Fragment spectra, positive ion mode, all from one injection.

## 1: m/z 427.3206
	81.0706 <11> [C6H9+]
	93.0702 <6> [C7H9+]
	95.0862 <12> [C7H11+]
	97.0651 <5> [C6H9O+]
	107.0859 <9> [C8H11+]
	109.1016 <9> [C8H13+]
	111.1171 <4>
	121.1015 <10>
	131.0850 <4>
	133.1010 <6>
	135.1171 <19>
	147.0802 <5> [C10H11O+]
	149.0963 <5> [C10H13O+]
	149.1323 <7> [C11H17+]
	157.1010 <4> [C12H13+]
	159.1167 <5>
	161.0963 <7> [C11H13O+]
	161.1324 <5>
	163.1114 <5> [C11H15O+]
	163.1481 <5> [C12H19+]
	173.0964 <6>
	175.1116 <7> [C12H15O+]
	175.1479 <4>
	269.1891 <4>
	291.2319 <24> [C19H31O2+ loss of C9H12O]
	381.3150 <19>
	409.3098 <12> [C28H41O2+ loss of H2O]
	427.3205 <100> [C28H43O3+ (precursor)]
Interpretation: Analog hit: Cholest-4,6-Dien-3-One | CC(C)CCCC(C)C1CCC2C3C=CC4=CC(=O)CCC4(C)C3CCC12C | [M+H]+ | delta +43.9898 | +CO2. Formula C28H42O3, [M+H]+. The scaffold is a hypothesis. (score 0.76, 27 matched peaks). Eluted at 427 s.

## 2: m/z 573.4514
	79.0549 <7> [C6H7+]
	81.0706 <18> [C6H9+]
	83.0861 <9> [C6H11+]
	93.0705 <10> [C7H9+]
	95.0860 <23> [C7H11+]
	97.1015 <12> [C7H13+]
	98.9847 <8>
	105.0704 <11> [C8H9+]
	107.0858 <8> [C8H11+]
	109.1017 <13> [C8H13+]
	119.0858 <9> [C9H11+]
	121.1015 <13>
	123.1171 <6> [C9H15+]
	131.0859 <9> [C10H11+]
	133.1012 <8>
	135.1173 <7>
	145.1012 <6>
	147.1168 <8>
	149.0963 <8> [C10H13O+]
	149.1321 <7> [C11H17+]
	155.0105 <19>
	277.2166 <23> [C18H29O2+]
	313.2740 <100> [C19H37O3+]
	387.3246 <15>
	389.3415 <6> [C26H45O2+ loss of C10H16O3]
	459.3481 <8> [C29H47O4+ loss of C7H14O]
	555.4428 <16> [C36H59O4+ loss of H2O]
	573.4504 <9> [C36H61O5+ (precursor)]
Interpretation: Composition C36H61O5+; not identified further. Estimated probability 0.92. Eluted at 431 s.

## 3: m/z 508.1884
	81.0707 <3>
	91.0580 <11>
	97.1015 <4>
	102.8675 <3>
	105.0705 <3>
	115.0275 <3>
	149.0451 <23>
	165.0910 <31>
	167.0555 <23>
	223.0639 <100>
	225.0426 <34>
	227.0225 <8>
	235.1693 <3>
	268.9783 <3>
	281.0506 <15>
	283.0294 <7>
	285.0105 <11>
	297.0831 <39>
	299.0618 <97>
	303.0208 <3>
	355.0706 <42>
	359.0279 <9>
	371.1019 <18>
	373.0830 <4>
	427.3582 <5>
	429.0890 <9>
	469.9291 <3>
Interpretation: No annotation. Eluted at 432 s.

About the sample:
Sample origin: Mus musculus
Acquired on: Q Exactive
This injection: time: day 68; health: healthy; treatment: iron-supplemented diet (0.6% Fe); method: C18 reverse phase, ESI positive, Q Exactive, microflow; material: feces; extract: methanol-water (4:1)
Study: 09182020 Mouse diet study microflow
MassIVE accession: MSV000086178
